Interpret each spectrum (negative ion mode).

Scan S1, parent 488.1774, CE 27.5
**WEAK** 71.014, 101.025, 135.045, 73.030
**MEDIUM** 59.014 [C2H3O2-]
**VERY STRONG** 61.988
-> Formula only (level 4): ion C21H30NO12-; adduct uncertain.

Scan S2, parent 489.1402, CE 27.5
**MEDIUM** 151.040 [C8H7O3-], 59.014 [C2H3O2-], 239.108 [C16H15O2-], 93.035 [C6H5O-], 210.068 [C14H10O2-•], 177.056 [C10H9O3-], 71.014 [C3H3O2-], 357.098 [C19H17O7-], 195.066 [C10H11O4-]
**STRONG** 163.040 [C9H7O3-], 147.045 [C9H7O2-]
**VERY STRONG** 211.076 [C14H11O2-], 119.050 [C8H7O-], 489.141 [precursor]
-> Likely formula C24H26O11 ([M-H]-, ion C24H25O11-). (p = 0.96).

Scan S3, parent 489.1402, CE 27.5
**WEAK** 286.080, 271.057, 489.141 [precursor], 269.045 [C15H9O5-], 136.017, 253.051, 59.014, 160.017, 224.048, 255.030, 213.056
**MEDIUM** 161.024 [C9H5O3-]
**STRONG** 270.053 [C15H10O5-•]
**VERY STRONG** 285.077 [C16H13O5-]
-> Likely formula C24H26O11 ([M-H]-, ion C24H25O11-). Likely class: Isoflavonoids. (p = 0.99).

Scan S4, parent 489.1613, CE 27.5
**MEDIUM** 71.014 [C3H3O2-], 151.040 [C8H7O3-], 357.098, 89.024 [C3H5O3-], 239.108 [C16H15O2-], 148.053 [C9H8O2-•], 269.082, 93.035 [C6H5O-], 163.077 [C10H11O2-]
**STRONG** 163.040 [C9H7O3-], 59.014 [C2H3O2-], 147.045 [C9H7O2-]
**VERY STRONG** 211.076 [C14H11O2-], 119.050 [C8H7O-]
-> Likely formula C21H30O13 ([M-H]-, ion C21H29O13-). (p = 0.92).
Candidates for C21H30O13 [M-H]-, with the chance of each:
16% Teucardoside, CC1=CC(=O)C2(OC3OC(C)C(O)C(O)C3O)C=COC(OC3OC(CO)C(O)C(O)C3O)C12
84% not listed

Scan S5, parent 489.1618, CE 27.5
**MEDIUM** 101.024 [C4H5O3-], 193.051 [C10H9O4-], 357.098 [C19H17O7-], 235.061 [C12H11O5-], 89.024 [C3H5O3-], 134.037 [C8H6O2-•], 489.163 [precursor], 269.082, 211.076 [C14H11O2-]
**STRONG** 147.045 [C9H7O2-], 175.040 [C10H7O3-], 160.017, 71.014 [C3H3O2-]
**VERY STRONG** 59.014 [C2H3O2-]
-> Likely formula C21H30O13 ([M-H]-, ion C21H29O13-). (p = 0.90).

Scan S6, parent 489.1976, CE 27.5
**MEDIUM** 313.072, 357.098 [C19H17O7-], 145.029 [C9H5O2-], 163.040 [C9H7O3-], 149.009 [C4H5O6-], 71.014 [C3H3O2-], 327.087, 109.030 [C6H5O2-], 159.045 [C10H7O2-], 87.009 [C3H3O3-]
**STRONG** 119.050 [C8H7O-], 269.082
**VERY STRONG** 59.014 [C2H3O2-], 147.045 [C9H7O2-]
-> Ion formula C22H33O12-; adduct and structure open. (p = 0.90).

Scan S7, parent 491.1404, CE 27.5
**MEDIUM** 153.092 [C9H13O2-], 61.988, 71.014 [C3H3O2-], 87.009 [C3H3O3-], 89.024 [C3H5O3-], 431.228, 149.009 [C4H5O6-], 101.024 [C4H5O3-], 359.138, 179.035 [C9H7O4-]
**STRONG** 135.045 [C8H7O2-], 197.082 [C10H13O4-], 88.988 [C2HO4-]
**VERY STRONG** 59.014 [C2H3O2-]
-> Ion formula C20H27O14-; adduct and structure open. (p = 0.95).

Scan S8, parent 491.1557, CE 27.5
**WEAK** 59.014 [C2H3O2-], 288.096, 491.156 [precursor], 359.281, 91.055 [C7H7-], 163.040, 257.046
**MEDIUM** 150.032 [C8H6O3-•], 109.030 [C6H5O2-], 165.056 [C9H9O3-], 272.069 [C15H12O5-•], 121.030 [C7H5O2-]
**STRONG** 135.045 [C8H7O2-]
**VERY STRONG** 287.092 [C16H15O5-]
-> Likely formula C24H28O11 ([M-H]-, ion C24H27O11-). (p = 1.00).

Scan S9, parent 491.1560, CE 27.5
**WEAK** 288.096, 491.157 [precursor], 59.014 [C2H3O2-], 91.055 [C7H7-], 163.040, 257.045, 197.082
**MEDIUM** 150.032 [C8H6O3-•], 272.069 [C15H12O5-•], 121.030 [C7H5O2-], 109.030 [C6H5O2-], 165.056 [C9H9O3-]
**STRONG** 135.045 [C8H7O2-]
**VERY STRONG** 287.092 [C16H15O5-]
-> Likely formula C24H28O11 ([M-H]-, ion C24H27O11-). (p = 1.00).

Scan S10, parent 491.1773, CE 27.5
**MEDIUM** 87.009 [C3H3O3-], 149.009 [C4H5O6-], 131.035 [C5H7O4-], 125.024 [C6H5O3-], 101.024 [C4H5O3-], 293.088 [C11H17O9-], 113.025 [C5H5O3-]
**STRONG** 179.071 [C10H11O3-], 135.045 [C8H7O2-], 149.046 [C5H9O5-]
**VERY STRONG** 59.014 [C2H3O2-], 89.024 [C3H5O3-], 164.048 [C9H8O3-•], 71.014 [C3H3O2-]
-> Ion formula C21H31O13-; adduct and structure open. (p = 1.00).

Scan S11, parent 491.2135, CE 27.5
**WEAK** 387.202
**MEDIUM** 135.045 [C8H7O2-], 71.014 [C3H3O2-], 431.228, 89.024 [C3H5O3-], 101.024 [C4H5O3-], 113.024 [C5H5O3-], 149.009 [C4H5O6-], 87.009 [C3H3O3-], 161.045 [C6H9O5-], 109.029 [C6H5O2-], 73.029 [C3H5O2-], 271.098
**VERY STRONG** 59.014 [C2H3O2-]
-> Ion formula C22H35O12-; adduct and structure open. (p = 0.95).

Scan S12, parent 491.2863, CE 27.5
**WEAK** 491.287 [precursor], 103.004 [C3H3O4-], 313.238, 130.999, 57.034, 341.269, 72.993
**MEDIUM** 59.014 [C2H3O2-], 87.009 [C3H3O3-], 360.284
**VERY STRONG** 359.280 [C20H39O5-]
-> Ion formula C24H43O10-; adduct and structure open. (p = 0.99).

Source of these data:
Source given for the study: Pterocarpus macrocarpus
Instrument: Q Exactive
Dataset: Reference metabolome of Pterocarpus macrocarpus, several tissues, redundant spectra removed
